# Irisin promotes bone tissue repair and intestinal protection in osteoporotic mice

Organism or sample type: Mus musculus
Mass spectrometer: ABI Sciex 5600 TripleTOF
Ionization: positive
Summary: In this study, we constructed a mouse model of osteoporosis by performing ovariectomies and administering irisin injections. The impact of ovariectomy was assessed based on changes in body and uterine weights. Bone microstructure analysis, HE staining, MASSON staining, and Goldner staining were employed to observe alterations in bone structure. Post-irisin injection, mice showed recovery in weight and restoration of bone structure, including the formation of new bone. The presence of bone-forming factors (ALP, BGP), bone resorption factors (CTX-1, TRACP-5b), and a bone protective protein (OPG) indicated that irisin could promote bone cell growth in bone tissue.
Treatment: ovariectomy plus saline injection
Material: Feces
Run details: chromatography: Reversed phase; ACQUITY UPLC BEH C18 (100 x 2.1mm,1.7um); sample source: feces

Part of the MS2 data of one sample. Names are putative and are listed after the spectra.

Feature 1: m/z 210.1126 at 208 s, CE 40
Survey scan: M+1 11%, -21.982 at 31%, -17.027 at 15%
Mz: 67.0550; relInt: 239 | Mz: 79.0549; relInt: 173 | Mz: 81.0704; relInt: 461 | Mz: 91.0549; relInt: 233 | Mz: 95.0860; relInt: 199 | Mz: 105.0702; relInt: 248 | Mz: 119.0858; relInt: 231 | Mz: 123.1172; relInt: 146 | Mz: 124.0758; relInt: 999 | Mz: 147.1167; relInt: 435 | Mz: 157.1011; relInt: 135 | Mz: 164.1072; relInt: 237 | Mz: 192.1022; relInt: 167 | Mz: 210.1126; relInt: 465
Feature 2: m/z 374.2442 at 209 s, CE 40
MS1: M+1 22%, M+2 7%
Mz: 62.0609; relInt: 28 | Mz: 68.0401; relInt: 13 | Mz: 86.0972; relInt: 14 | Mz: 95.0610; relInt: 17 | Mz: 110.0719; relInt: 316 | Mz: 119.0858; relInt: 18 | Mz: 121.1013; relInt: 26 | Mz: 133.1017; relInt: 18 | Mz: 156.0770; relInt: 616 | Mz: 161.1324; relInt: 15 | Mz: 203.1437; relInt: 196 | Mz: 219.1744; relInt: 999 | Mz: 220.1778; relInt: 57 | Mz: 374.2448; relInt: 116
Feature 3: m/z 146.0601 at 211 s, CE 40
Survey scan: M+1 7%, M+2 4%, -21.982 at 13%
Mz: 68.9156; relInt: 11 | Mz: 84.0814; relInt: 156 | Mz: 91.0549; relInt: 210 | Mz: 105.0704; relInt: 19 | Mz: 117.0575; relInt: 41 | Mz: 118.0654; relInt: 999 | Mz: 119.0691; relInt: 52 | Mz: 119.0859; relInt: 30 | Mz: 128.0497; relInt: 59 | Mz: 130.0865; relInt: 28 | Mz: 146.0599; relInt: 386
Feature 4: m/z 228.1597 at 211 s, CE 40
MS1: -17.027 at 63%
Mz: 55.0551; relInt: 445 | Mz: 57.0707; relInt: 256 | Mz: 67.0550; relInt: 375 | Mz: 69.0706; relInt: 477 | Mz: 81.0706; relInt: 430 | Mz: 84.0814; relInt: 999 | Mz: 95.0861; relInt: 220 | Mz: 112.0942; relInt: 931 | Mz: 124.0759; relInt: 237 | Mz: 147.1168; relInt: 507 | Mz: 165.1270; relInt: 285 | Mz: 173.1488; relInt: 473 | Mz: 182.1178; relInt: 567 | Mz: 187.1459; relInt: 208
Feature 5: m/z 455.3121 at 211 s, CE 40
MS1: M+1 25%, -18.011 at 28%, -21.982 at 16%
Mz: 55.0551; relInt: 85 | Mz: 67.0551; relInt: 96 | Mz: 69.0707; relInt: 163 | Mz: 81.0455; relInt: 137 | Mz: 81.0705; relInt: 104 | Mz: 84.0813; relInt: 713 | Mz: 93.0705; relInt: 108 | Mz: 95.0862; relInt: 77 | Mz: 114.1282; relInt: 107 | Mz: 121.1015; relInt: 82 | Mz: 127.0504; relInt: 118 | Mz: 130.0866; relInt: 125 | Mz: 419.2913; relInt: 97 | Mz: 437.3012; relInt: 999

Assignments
1 (210.1126): The ion is C11H16NO3+.
Assigned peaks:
  67.0550 = C5H7+ (loss of C6H9NO3)
  79.0549 = C6H7+ (loss of C5H9NO3)
  81.0704 = C6H9+ (loss of C5H7NO3)
  91.0549 = C7H7+ (loss of C4H9NO3)
  95.0860 = C7H11+ (loss of C4H5NO3)
  105.0702 = C8H9+ (loss of C3H7NO3)
  119.0858 = C9H11+ (loss of C2H5NO3)
  123.1172 = C9H15+ (loss of C2HNO3)
  124.0758 = C7H10NO+ (loss of C4H6O2)
  164.1072 = C10H14NO+ (loss of CH2O2)
  192.1022 = C11H14NO2+ (loss of H2O)
  210.1126 = precursor
2 (374.2442): C21H32N3O3+; most likely C21H31N3O3 as [M+H]+. No structure assigned. Likely class: Carboxylic acids and derivatives.
Assigned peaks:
  110.0719 = C5H8N3+
  156.0770 = C6H10N3O2+
  203.1437 = C14H19O+ (loss of C7H13N3O2)
  219.1744 = C15H23O+ (loss of C6H9N3O2)
  374.2448 = precursor
Structure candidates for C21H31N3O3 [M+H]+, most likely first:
  0.20 CC(C)(C)c1cc(CNC(Cc2cnc[nH]2)C(=O)O)cc(C(C)(C)C)c1O (in silico)
  0.80 not listed
3 (146.0601): The ion is C9H8NO+. Confidence 1.00.
Assigned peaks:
  91.0549 = C7H7+ (loss of C2HNO)
  118.0654 = C8H8N+ (loss of CO)
  128.0497 = C9H6N+ (loss of H2O)
  146.0599 = precursor
4 (228.1597): The ion is C12H22NO3+. Confidence 0.95.
Assigned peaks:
  55.0551 = C4H7+ (loss of C8H15NO3)
  57.0707 = C4H9+ (loss of C8H13NO3)
  67.0550 = C5H7+ (loss of C7H15NO3)
  69.0706 = C5H9+ (loss of C7H13NO3)
  81.0706 = C6H9+ (loss of C6H13NO3)
  84.0814 = C5H10N+ (loss of C7H12O3)
  95.0861 = C7H11+ (loss of C5H11NO3)
  124.0759 = C7H10NO+ (loss of C5H12O2)
  147.1168 = C11H15+ (loss of CH7NO3)
  182.1178 = C10H16NO2+ (loss of C2H6O)
5 (455.3121): The ion is C24H43N2O6+. Confidence 0.99.
Assigned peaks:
  55.0551 = C4H7+
  67.0551 = C5H7+
  69.0707 = C5H9+
  81.0455 = C4H5N2+
  81.0705 = C6H9+
  84.0813 = C5H10N+
  93.0705 = C7H9+
  95.0862 = C7H11+
  114.1282 = C7H16N+
  121.1015 = C9H13+
  127.0504 = C5H7N2O2+
  130.0866 = C6H12NO2+
  419.2913 = C24H39N2O4+ (loss of 2 H2O)
  437.3012 = C24H41N2O5+ (loss of H2O)
